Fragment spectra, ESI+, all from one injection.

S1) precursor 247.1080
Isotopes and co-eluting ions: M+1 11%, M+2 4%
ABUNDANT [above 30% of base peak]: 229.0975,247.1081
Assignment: The ion is C13H15N2O3+. May be an in-source fragment. (p = 0.99). tR 6.7 min. CE 30.
Fragment ions: m/z 247.1081 C13H15N2O3+ (precursor); m/z 229.0975 C13H13N2O2+

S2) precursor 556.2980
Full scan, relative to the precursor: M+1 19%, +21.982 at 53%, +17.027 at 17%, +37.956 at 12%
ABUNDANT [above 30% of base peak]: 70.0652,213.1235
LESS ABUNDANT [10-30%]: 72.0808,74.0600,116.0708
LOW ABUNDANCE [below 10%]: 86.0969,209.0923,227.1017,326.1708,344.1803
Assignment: Ion C25H42N5O9+, likely [M+H]+ of C25H41N5O9; structure open. Likely class: Polypeptides. (p = 0.98). tR 6.8 min. CE 30.
Fragment ions: m/z 326.1708 C15H24N3O5+; m/z 213.1235 C10H17N2O3+; m/z 209.0923 C10H13N2O3+; m/z 116.0708 C5H10NO2+; m/z 86.0969 C5H12N+; m/z 74.0600 C3H8NO+; m/z 72.0808 C4H10N+; m/z 70.0652 C4H8N+
Ranked candidates for C25H41N5O9 [M+H]+: CC(=O)NC(C(=O)NC(C(=O)NC(C(=O)N1CCCC1C(=O)N1CCCC1C(=O)O)C(C)C)C(C)O)C(C)O (in silico), p=0.20; not listed, p=0.80

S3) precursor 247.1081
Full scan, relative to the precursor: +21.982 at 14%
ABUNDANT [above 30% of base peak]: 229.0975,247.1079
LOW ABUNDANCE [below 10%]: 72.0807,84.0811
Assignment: The ion is C13H15N2O3+. (p = 0.99). tR 6.8 min. CE 30.
Fragment ions: m/z 247.1079 C13H15N2O3+ (precursor); m/z 229.0975 C13H13N2O2+; m/z 84.0811 C5H10N+; m/z 72.0807 C4H10N+

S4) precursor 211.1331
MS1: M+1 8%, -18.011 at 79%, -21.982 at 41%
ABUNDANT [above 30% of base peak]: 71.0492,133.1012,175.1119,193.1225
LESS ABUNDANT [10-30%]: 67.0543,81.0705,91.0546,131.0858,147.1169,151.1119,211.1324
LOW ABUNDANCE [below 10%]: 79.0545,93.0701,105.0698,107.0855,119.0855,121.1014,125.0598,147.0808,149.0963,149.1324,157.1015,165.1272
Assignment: The ion is C12H19O3+. (p = 1.00). tR 6.9 min. CE 30.
Fragment ions: m/z 211.1324 C12H19O3+ (precursor); m/z 193.1225 C12H17O2+; m/z 175.1119 C12H15O+; m/z 165.1272 C11H17O+; m/z 157.1015 C12H13+; m/z 151.1119 C10H15O+; m/z 149.1324 C11H17+; m/z 149.0963 C10H13O+; m/z 147.1169 C11H15+; m/z 147.0808 C10H11O+; m/z 133.1012 C10H13+; m/z 131.0858 C10H11+; m/z 125.0598 C7H9O2+; m/z 121.1014 C9H13+; m/z 119.0855 C9H11+; m/z 107.0855 C8H11+; m/z 105.0698 C8H9+; m/z 93.0701 C7H9+; m/z 91.0546 C7H7+; m/z 81.0705 C6H9+; m/z 79.0545 C6H7+; m/z 71.0492 C4H7O+; m/z 67.0543 C5H7+

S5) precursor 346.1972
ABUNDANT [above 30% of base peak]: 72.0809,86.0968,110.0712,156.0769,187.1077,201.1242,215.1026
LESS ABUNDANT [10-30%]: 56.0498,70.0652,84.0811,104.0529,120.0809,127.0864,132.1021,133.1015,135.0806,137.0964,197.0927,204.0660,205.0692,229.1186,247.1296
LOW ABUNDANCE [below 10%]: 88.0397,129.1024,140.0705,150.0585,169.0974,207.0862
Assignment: Ion C15H28N3O6+, likely [M+H]+ of C15H27N3O6; structure open. (p = 0.98). tR 6.9 min. CE 30.
Fragment ions: m/z 247.1296 C10H19N2O5+; m/z 229.1186 C10H17N2O4+; m/z 215.1026 C9H15N2O4+; m/z 207.0862 C8H15O6+; m/z 201.1242 C9H17N2O3+; m/z 197.0927 C9H13N2O3+; m/z 187.1077 C8H15N2O3+; m/z 169.0974 C8H13N2O2+; m/z 156.0769 C6H10N3O2+; m/z 140.0705 C7H10NO2+; m/z 137.0964 C9H13O+; m/z 135.0806 C9H11O+; m/z 133.1015 C10H13+; m/z 132.1021 C6H14NO2+; m/z 129.1024 C6H13N2O+; m/z 127.0864 C6H11N2O+; m/z 120.0809 C8H10N+; m/z 110.0712 C5H8N3+; m/z 88.0397 C3H6NO2+; m/z 86.0968 C5H12N+; m/z 84.0811 C5H10N+; m/z 72.0809 C4H10N+; m/z 70.0652 C4H8N+; m/z 56.0498 C3H6N+

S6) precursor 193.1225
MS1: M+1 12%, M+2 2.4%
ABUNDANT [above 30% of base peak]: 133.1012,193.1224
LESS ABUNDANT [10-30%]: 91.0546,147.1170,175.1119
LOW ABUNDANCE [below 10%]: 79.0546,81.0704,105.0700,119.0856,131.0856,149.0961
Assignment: The ion is C12H17O2+. (p = 1.00). tR 6.9 min. CE 30.
Fragment ions: m/z 193.1224 C12H17O2+ (precursor); m/z 175.1119 C12H15O+; m/z 149.0961 C10H13O+; m/z 147.1170 C11H15+; m/z 133.1012 C10H13+; m/z 131.0856 C10H11+; m/z 119.0856 C9H11+; m/z 105.0700 C8H9+; m/z 91.0546 C7H7+; m/z 81.0704 C6H9+; m/z 79.0546 C6H7+

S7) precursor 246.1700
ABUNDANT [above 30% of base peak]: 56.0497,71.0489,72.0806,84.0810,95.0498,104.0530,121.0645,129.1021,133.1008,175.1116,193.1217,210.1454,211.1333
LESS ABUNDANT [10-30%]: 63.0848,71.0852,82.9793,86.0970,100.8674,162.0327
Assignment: The ion is C12H24NO4+. (p = 1.00). tR 6.9 min. CE 30.
Fragment ions: m/z 211.1333 C12H19O3+; m/z 193.1217 C12H17O2+; m/z 175.1116 C12H15O+; m/z 133.1008 C10H13+; m/z 121.0645 C8H9O+; m/z 95.0498 C6H7O+; m/z 71.0852 C5H11+; m/z 71.0489 C4H7O+

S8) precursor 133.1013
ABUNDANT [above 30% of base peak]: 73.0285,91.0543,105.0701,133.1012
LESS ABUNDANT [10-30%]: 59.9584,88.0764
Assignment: The ion is C10H13+. May be an in-source fragment. (p = 1.00). tR 6.9 min. CE 30.
Fragment ions: m/z 133.1012 C10H13+ (precursor); m/z 105.0701 C8H9+; m/z 91.0543 C7H7+

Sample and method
Acquired on: Thermo Q Exactive Orbitrap
This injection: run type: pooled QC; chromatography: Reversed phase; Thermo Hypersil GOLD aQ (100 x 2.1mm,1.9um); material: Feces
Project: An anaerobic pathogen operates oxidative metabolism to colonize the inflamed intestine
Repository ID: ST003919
